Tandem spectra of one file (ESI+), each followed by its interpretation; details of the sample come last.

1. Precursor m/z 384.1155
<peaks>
<pt Mz="252.073" y="1.00" assignment="C9H10N5O4+ loss of C5H8O4"/>
<pt Mz="384.115" y="0.13" assignment="precursor"/>
<pt Mz="253.076" y="0.11"/>
<pt Mz="234.062" y="0.09"/>
<pt Mz="162.077" y="0.08" assignment="C7H8N5+"/>
<pt Mz="136.062" y="0.08" assignment="C5H6N5+ protonated adenine"/>
<pt Mz="130.086" y="0.06"/>
<pt Mz="192.052" y="0.05"/>
<pt Mz="206.067" y="0.05"/>
<pt Mz="188.057" y="0.05"/>
<pt Mz="84.081" y="0.04"/>
<pt Mz="70.066" y="0.04"/>
<pt Mz="175.108" y="0.03"/>
<pt Mz="72.081" y="0.03"/>
<pt Mz="110.071" y="0.03"/>
<pt Mz="203.103" y="0.03"/>
<pt Mz="136.076" y="0.02"/>
<pt Mz="182.081" y="0.02"/>
<pt Mz="74.060" y="0.02"/>
<pt Mz="116.071" y="0.02"/>
<pt Mz="84.044" y="0.02"/>
<pt Mz="86.096" y="0.01"/>
</peaks>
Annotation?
Neutral formula C14H17N5O8 ([M+H]+); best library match S-N6-succinyladenosine, SMILES O=C(O)CC(Nc1ncnc2c1ncn2C1OC(CO)C(O)C1O)C(=O)O. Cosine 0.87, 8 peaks. RT = 38 s

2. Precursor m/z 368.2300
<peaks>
<pt Mz="110.071" y="1.00" assignment="C5H8N3+"/>
<pt Mz="223.156" y="0.37" assignment="C11H19N4O+ loss of C6H11NO3"/>
<pt Mz="251.150" y="0.36" assignment="C12H19N4O2+ loss of C5H11NO2"/>
<pt Mz="252.073" y="0.33"/>
<pt Mz="86.097" y="0.25" assignment="C5H12N+"/>
<pt Mz="84.081" y="0.19" assignment="C5H10N+"/>
<pt Mz="70.065" y="0.17" assignment="C4H8N+"/>
<pt Mz="207.113" y="0.17" assignment="C11H15N2O2+ loss of C6H15N3O2"/>
<pt Mz="368.229" y="0.16" assignment="precursor"/>
<pt Mz="178.134" y="0.15" assignment="C10H16N3+ loss of C7H14N2O4"/>
<pt Mz="72.081" y="0.14" assignment="C4H10N+"/>
<pt Mz="147.113" y="0.05" assignment="C6H15N2O2+"/>
<pt Mz="120.081" y="0.05" assignment="C8H10N+"/>
<pt Mz="129.103" y="0.05" assignment="C6H13N2O+"/>
<pt Mz="252.154" y="0.05"/>
<pt Mz="235.109" y="0.04" assignment="C12H15N2O3+ loss of C5H15N3O"/>
<pt Mz="237.134" y="0.04" assignment="C11H17N4O2+ loss of C6H13NO2"/>
<pt Mz="140.069" y="0.04"/>
<pt Mz="84.045" y="0.04" assignment="C4H6NO+"/>
<pt Mz="224.159" y="0.04"/>
<pt Mz="156.077" y="0.03"/>
<pt Mz="256.092" y="0.03"/>
<pt Mz="138.066" y="0.03"/>
<pt Mz="216.032" y="0.03"/>
<pt Mz="206.130" y="0.03"/>
<pt Mz="162.078" y="0.03"/>
<pt Mz="102.056" y="0.03"/>
<pt Mz="253.077" y="0.03"/>
</peaks>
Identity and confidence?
Ion C17H30N5O4+, likely [M+H]+ of C17H29N5O4; structure open. RT = 45 s.
Structure candidates for C17H29N5O4 [M+H]+, most likely first: CCC(C)C(NC(=O)C(N)Cc1cnc[nH]1)C(=O)NC(C(=O)O)C(C)C (0.08); CC(C)CC(NC(=O)C(N)Cc1cnc[nH]1)C(=O)NC(C(=O)O)C(C)C (0.05); not listed (0.87)

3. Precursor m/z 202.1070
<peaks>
<pt Mz="86.097" y="1.00" assignment="C5H12N+ loss of C4H4O4"/>
<pt Mz="116.071" y="0.48" assignment="C5H10NO2+ loss of C4H6O2"/>
<pt Mz="70.065" y="0.41" assignment="C4H8N+ loss of C5H8O4"/>
<pt Mz="129.139" y="0.33"/>
<pt Mz="112.112" y="0.23" assignment="C7H14N+ loss of C2H2O4"/>
<pt Mz="202.107" y="0.20" assignment="precursor"/>
<pt Mz="156.102" y="0.18" assignment="C8H14NO2+ loss of CH2O2"/>
<pt Mz="114.055" y="0.18" assignment="C5H8NO2+ loss of C4H8O2"/>
<pt Mz="184.097" y="0.15" assignment="C9H14NO3+ loss of H2O"/>
<pt Mz="132.102" y="0.12" assignment="C6H14NO2+ loss of C3H2O2"/>
<pt Mz="138.091" y="0.12" assignment="C8H12NO+ loss of CH2O2 + H2O"/>
<pt Mz="84.081" y="0.09" assignment="C5H10N+ loss of C4H6O4"/>
<pt Mz="156.138" y="0.08"/>
<pt Mz="87.044" y="0.08" assignment="C4H7O2+ loss of C5H9NO2"/>
<pt Mz="72.081" y="0.06" assignment="C4H10N+ loss of C5H6O4"/>
<pt Mz="155.975" y="0.05"/>
<pt Mz="131.975" y="0.02"/>
<pt Mz="128.951" y="0.02"/>
<pt Mz="69.070" y="0.02"/>
<pt Mz="177.956" y="0.02"/>
<pt Mz="161.097" y="0.02"/>
<pt Mz="117.074" y="0.02"/>
<pt Mz="148.977" y="0.02"/>
<pt Mz="130.967" y="0.02"/>
<pt Mz="157.134" y="0.02"/>
<pt Mz="155.070" y="0.02"/>
<pt Mz="159.969" y="0.02"/>
<pt Mz="146.961" y="0.02"/>
</peaks>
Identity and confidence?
Ion formula C9H16NO4+; adduct and structure open. Likely class: Carboxylic acids and derivatives. RT = 45 s

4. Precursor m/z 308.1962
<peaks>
<pt Mz="308.197" y="1.00" assignment="precursor"/>
<pt Mz="86.096" y="0.21" assignment="C5H12N+"/>
<pt Mz="84.081" y="0.18" assignment="C5H10N+"/>
<pt Mz="137.107" y="0.16" assignment="C8H13N2+ loss of C8H13NO3"/>
<pt Mz="130.086" y="0.11" assignment="C6H12NO2+ loss of C10H14N2O"/>
<pt Mz="264.206" y="0.10" assignment="C15H26N3O+ loss of CO2"/>
<pt Mz="261.160" y="0.10" assignment="C15H21N2O2+ loss of CH5NO"/>
<pt Mz="70.065" y="0.08" assignment="C4H8N+"/>
<pt Mz="72.081" y="0.08" assignment="C4H10N+"/>
<pt Mz="266.186" y="0.06" assignment="C14H24N3O2+ loss of C2H2O"/>
<pt Mz="219.969" y="0.06"/>
<pt Mz="110.071" y="0.06" assignment="C5H8N3+ loss of C11H18O3"/>
<pt Mz="236.972" y="0.06"/>
<pt Mz="221.166" y="0.05" assignment="C13H21N2O+ loss of C3H5NO2"/>
<pt Mz="126.092" y="0.04" assignment="C7H12NO+ loss of C9H14N2O2"/>
<pt Mz="129.102" y="0.04" assignment="C6H13N2O+ loss of C10H13NO2"/>
<pt Mz="262.163" y="0.04"/>
<pt Mz="58.066" y="0.04" assignment="C3H8N+"/>
<pt Mz="261.979" y="0.04"/>
<pt Mz="136.075" y="0.02" assignment="C8H10NO+ loss of C8H16N2O2"/>
<pt Mz="147.113" y="0.02" assignment="C6H15N2O2+ loss of C10H11NO"/>
<pt Mz="84.045" y="0.02" assignment="C4H6NO+"/>
<pt Mz="116.071" y="0.02" assignment="C5H10NO2+ loss of C11H16N2O"/>
<pt Mz="60.056" y="0.02"/>
<pt Mz="60.045" y="0.02" assignment="C2H6NO+"/>
<pt Mz="130.050" y="0.02" assignment="C5H8NO3+ loss of C11H18N2"/>
<pt Mz="143.118" y="0.02" assignment="C7H15N2O+ loss of C9H11NO2"/>
<pt Mz="262.191" y="0.02" assignment="C15H24N3O+ loss of CH2O2"/>
</peaks>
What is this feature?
Ion C16H26N3O3+, likely [M+H]+ of C16H25N3O3; structure open. RT = 46 s

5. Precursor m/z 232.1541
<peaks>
<pt Mz="86.097" y="1.00" assignment="C5H12N+ loss of C6H10O4"/>
<pt Mz="85.029" y="0.39" assignment="C4H5O2+ loss of C7H17NO2"/>
<pt Mz="232.154" y="0.15" assignment="precursor"/>
<pt Mz="173.081" y="0.07" assignment="C8H13O4+ loss of C3H9N"/>
<pt Mz="87.100" y="0.06"/>
<pt Mz="60.081" y="0.05" assignment="C3H10N+ loss of C8H12O4"/>
<pt Mz="69.070" y="0.05" assignment="C5H9+ loss of C6H13NO4"/>
<pt Mz="72.081" y="0.03"/>
<pt Mz="118.086" y="0.02"/>
<pt Mz="86.032" y="0.02"/>
<pt Mz="74.060" y="0.01"/>
<pt Mz="185.165" y="0.01"/>
<pt Mz="84.081" y="0.01"/>
<pt Mz="114.091" y="0.01"/>
<pt Mz="84.960" y="0.01"/>
<pt Mz="70.066" y="0.01"/>
</peaks>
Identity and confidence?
Ion formula C11H22NO4+; adduct and structure open. RT = 47 s

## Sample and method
Sample origin: Mus musculus
Acquired on: Q Exactive
Preparation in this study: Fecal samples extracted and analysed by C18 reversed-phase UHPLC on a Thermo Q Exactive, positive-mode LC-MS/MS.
Study design: Fecal metabolomics of mice subjected to sleep disruption compared with undisturbed controls. Mice on regular chow or high-fat diet were sampled before sleep disruption and 2 and 4 days after it began.
Treatment: control (no sleep disruption)
Time: day 2 of sleep disruption
Medium: regular chow diet
Material: feces
Strain: C57BL/6N
Method: C18 RP UHPLC, Q Exactive, positive mode
Latitude and longitude as deposited: 42.06 N, 87.67 W
Dataset: ONR MouseStudy
